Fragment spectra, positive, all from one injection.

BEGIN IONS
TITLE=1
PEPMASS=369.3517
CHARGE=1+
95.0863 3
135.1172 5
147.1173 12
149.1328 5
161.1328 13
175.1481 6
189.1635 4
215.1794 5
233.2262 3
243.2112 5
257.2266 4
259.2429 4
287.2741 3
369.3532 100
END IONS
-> Composition C27H45+; not identified further. Class: Steroids and steroid derivatives. tR 357 s.
Annotated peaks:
- 95.0863: C7H11+
- 135.1172: C10H15+
- 147.1173: C11H15+
- 149.1328: C11H17+
- 161.1328: C12H17+
- 175.1481: C13H19+
- 189.1635: C14H21+
- 215.1794: C16H23+
- 233.2262: C17H29+
- 243.2112: C18H27+
- 257.2266: C19H29+
- 259.2429: C19H31+
- 287.2741: C21H35+ (loss of C6H10)
- 369.3532: C27H45+ (precursor)

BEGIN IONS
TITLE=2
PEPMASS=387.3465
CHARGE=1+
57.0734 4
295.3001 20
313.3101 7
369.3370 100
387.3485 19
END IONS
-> Composition C23H47O4+; not identified further. Class: Glycerolipids. tR 276 s.
Annotated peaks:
- 295.3001: C20H39O+ (loss of C3H8O3)
- 313.3101: C20H41O2+ (loss of C3H6O2)
- 369.3370: C23H45O3+ (loss of H2O)
- 387.3485: C23H47O4+ (precursor)

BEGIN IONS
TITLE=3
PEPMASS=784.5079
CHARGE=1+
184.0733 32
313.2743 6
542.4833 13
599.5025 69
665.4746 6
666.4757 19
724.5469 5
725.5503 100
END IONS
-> Lipid: PS 36:4 (C42H74NO10P, [M+H]+). Only the total of carbons and double bonds is known. tR 318 s.
Annotated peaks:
- 313.2743: C19H37O3+
- 599.5025: C39H67O4+
- 665.4746: C35H70O9P+

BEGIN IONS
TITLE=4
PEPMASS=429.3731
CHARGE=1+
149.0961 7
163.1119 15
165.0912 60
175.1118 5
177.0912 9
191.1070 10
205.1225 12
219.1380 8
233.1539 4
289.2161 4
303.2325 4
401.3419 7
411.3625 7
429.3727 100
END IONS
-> Composition C29H49O2+; not identified further. Class: Prenol lipids. tR 324 s.
Annotated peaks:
- 149.0961: C10H13O+
- 163.1119: C11H15O+
- 165.0912: C10H13O2+
- 175.1118: C12H15O+
- 177.0912: C11H13O2+
- 191.1070: C12H15O2+
- 205.1225: C13H17O2+
- 219.1380: C14H19O2+
- 233.1539: C15H21O2+
- 289.2161: C19H29O2+
- 303.2325: C20H31O2+
- 401.3419: C27H45O2+ (loss of C2H4)
- 411.3625: C29H47O+ (loss of H2O)
- 429.3727: C29H49O2+ (precursor)

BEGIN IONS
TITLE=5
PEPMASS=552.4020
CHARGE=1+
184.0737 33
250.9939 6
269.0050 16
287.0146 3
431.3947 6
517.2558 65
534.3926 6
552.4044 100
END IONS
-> Level 3: LPC 20:0 | C28H58NO7P | [M+H]+. tR 190 s.
Annotated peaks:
- 184.0737: C5H15NO4P+
- 534.3926: C28H57NO6P+ (loss of H2O)
- 552.4044: C28H59NO7P+ (precursor)

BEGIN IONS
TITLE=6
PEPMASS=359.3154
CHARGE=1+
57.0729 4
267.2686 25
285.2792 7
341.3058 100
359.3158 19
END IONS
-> Composition C21H43O4+; not identified further. Class: Glycerolipids. tR 210 s.
Annotated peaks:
- 267.2686: C18H35O+ (loss of C3H8O3)
- 285.2792: C18H37O2+ (loss of C3H6O2)
- 341.3058: C21H41O3+ (loss of H2O)
- 359.3158: C21H43O4+ (precursor)

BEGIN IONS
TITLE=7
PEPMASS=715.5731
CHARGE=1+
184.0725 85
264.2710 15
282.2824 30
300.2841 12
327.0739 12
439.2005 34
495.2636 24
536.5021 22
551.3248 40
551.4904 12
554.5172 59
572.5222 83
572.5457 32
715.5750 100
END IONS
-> [M+H]+ of SM 35:2;O2, C40H79N2O6P (rule-based lipid annotation). tR 340 s.
Annotated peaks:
- 551.4904: C30H68N2O4P+
- 715.5750: C40H80N2O6P+ (precursor)

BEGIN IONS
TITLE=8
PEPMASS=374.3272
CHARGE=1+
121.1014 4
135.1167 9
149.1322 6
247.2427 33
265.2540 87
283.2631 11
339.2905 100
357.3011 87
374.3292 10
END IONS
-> [M+NH4]+ of MG 18:1, C21H40O4. tR 175 s.
Annotated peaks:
- 121.1014: C9H13+
- 135.1167: C10H15+
- 149.1322: C11H17+
- 247.2427: C18H31+
- 265.2540: C18H33O+
- 283.2631: C18H35O2+ (loss of C3H9NO2)
- 339.2905: C21H39O3+ (loss of H2O + NH3)
- 357.3011: C21H41O4+ (loss of NH3)
- 374.3292: C21H44NO4+ (precursor)

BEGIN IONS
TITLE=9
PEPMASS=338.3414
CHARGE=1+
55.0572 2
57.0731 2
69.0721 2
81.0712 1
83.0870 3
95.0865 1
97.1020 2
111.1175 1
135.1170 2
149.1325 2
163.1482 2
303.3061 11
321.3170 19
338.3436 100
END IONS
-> Composition C22H44NO+; not identified further. Class: Fatty Acyls. tR 268 s.
Annotated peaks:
- 95.0865: C7H11+
- 97.1020: C7H13+
- 111.1175: C8H15+
- 135.1170: C10H15+
- 149.1325: C11H17+
- 163.1482: C12H19+
- 303.3061: C22H39+ (loss of H2O + NH3)
- 321.3170: C22H41O+ (loss of NH3)
- 338.3436: C22H44NO+ (precursor)

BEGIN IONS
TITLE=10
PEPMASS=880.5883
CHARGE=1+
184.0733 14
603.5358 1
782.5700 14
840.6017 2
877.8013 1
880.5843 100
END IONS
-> Lipid: PC 44:11 (C52H82NO8P, [M+H]+). Sum composition; the individual chains are not resolved. tR 356 s.
Annotated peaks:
- 184.0733: C5H15NO4P+
- 603.5358: C39H71O4+
- 880.5843: C52H83NO8P+ (precursor)

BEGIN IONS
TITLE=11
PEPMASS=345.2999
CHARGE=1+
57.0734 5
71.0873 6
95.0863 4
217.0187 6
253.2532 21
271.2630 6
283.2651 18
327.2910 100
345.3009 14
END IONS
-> Composition C20H41O4+; not identified further. Class: Glycerolipids. tR 188 s.
Annotated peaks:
- 95.0863: C7H11+
- 253.2532: C17H33O+ (loss of C3H8O3)
- 271.2630: C17H35O2+ (loss of C3H6O2)
- 283.2651: C18H35O2+ (loss of C2H6O2)
- 327.2910: C20H39O3+ (loss of H2O)
- 345.3009: C20H41O4+ (precursor)

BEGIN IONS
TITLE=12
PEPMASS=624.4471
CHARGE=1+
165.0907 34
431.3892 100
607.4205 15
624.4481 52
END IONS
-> Ion C35H62NO8+, likely [M+NH4]+ of C35H58O8; structure open. Class: Prenol lipids. tR 188 s.
Structure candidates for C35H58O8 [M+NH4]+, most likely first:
- Cc1c(C)c2c(c(C)c1OC1OC(C(=O)O)C(O)C(O)C1O)CCC(C)(CCCC(C)CCCC(C)CCCC(C)C)O2 (in silico) 0.23
- not listed 0.77
Annotated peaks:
- 165.0907: C10H13O2+
- 431.3892: C29H51O2+
- 607.4205: C35H59O8+ (loss of NH3)
- 624.4481: C35H62NO8+ (precursor)

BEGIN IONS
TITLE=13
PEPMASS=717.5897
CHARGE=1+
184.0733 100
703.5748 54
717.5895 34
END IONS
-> Lipid: SM 35:1;O2 (C40H81N2O6P, [M+H]+). tR 345 s.
Annotated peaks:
- 184.0733: C5H15NO4P+
- 703.5748: C39H80N2O6P+ (loss of CH2)
- 717.5895: C40H82N2O6P+ (precursor)

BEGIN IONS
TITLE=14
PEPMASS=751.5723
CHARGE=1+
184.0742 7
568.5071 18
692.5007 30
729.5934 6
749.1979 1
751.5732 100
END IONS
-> [M+Na]+ of SM 36:2;O2, C41H81N2O6P. tR 357 s.
Annotated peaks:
- 568.5071: C36H67NNaO2+
- 692.5007: C38H72NNaO6P+ (loss of C3H9N)
- 751.5732: C41H81N2NaO6P+ (precursor)

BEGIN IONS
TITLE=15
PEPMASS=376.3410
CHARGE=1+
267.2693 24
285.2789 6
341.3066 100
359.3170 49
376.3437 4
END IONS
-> Ion C21H46NO4+, likely [M+NH4]+ of C21H42O4; structure open. Class: Glycerolipids. tR 214 s.
Annotated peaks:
- 267.2693: C18H35O+
- 285.2789: C18H37O2+ (loss of C3H9NO2)
- 341.3066: C21H41O3+ (loss of H2O + NH3)
- 359.3170: C21H43O4+ (loss of NH3)
- 376.3437: C21H46NO4+ (precursor)

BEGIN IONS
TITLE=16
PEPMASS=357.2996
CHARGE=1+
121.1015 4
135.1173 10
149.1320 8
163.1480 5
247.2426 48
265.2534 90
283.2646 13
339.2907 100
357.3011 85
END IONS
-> [M+H]+ of MG 18:1, C21H40O4; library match, given at the level the spectrum supports. Belongs to monoacylglycerol. tR 171 s.
Annotated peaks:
- 121.1015: C9H13+
- 135.1173: C10H15+
- 149.1320: C11H17+
- 163.1480: C12H19+
- 247.2426: C18H31+
- 265.2534: C18H33O+ (loss of C3H8O3)
- 283.2646: C18H35O2+ (loss of C3H6O2)
- 339.2907: C21H39O3+ (loss of H2O)
- 357.3011: C21H41O4+ (precursor)

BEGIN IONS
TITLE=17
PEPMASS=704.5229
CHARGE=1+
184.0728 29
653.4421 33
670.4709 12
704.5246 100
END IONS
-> phosphatidylcholine; PC 30:1; C38H74NO8P; [M+H]+. Only the total of carbons and double bonds is known. tR 324 s.
Annotated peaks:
- 184.0728: C9H12O4+•
- 704.5246: C38H75NO8P+ (precursor)

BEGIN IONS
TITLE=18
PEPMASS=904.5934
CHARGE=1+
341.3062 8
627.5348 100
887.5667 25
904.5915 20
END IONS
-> Ion C47H87NO13P+, likely [M+NH4]+ of C47H83O13P; structure open. Class: Glycerophospholipids. tR 351 s.
Annotated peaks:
- 341.3062: C21H41O3+
- 627.5348: C41H71O4+
- 887.5667: C47H84O13P+ (loss of NH3)
- 904.5915: C47H87NO13P+ (precursor)

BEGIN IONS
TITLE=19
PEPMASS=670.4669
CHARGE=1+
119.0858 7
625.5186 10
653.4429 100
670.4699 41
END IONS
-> Tentative composition C40H64NO7+. tR 323 s.
Annotated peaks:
- 119.0858: C9H11+
- 653.4429: C40H61O7+ (loss of NH3)
- 670.4699: C40H64NO7+ (precursor)

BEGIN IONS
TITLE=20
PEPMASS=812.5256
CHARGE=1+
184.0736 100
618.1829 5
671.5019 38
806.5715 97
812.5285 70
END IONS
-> Precursor ion composition C47H75NO8P+; no structure assigned. tR 348 s.
Annotated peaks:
- 184.0736: C5H15NO4P+
- 812.5285: C47H75NO8P+ (precursor)

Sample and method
Species: Mus musculus
Sample: material: plasma; treatment: control diet (maternal); method: QTOF positive mode; time: 10.5 months of age
Title: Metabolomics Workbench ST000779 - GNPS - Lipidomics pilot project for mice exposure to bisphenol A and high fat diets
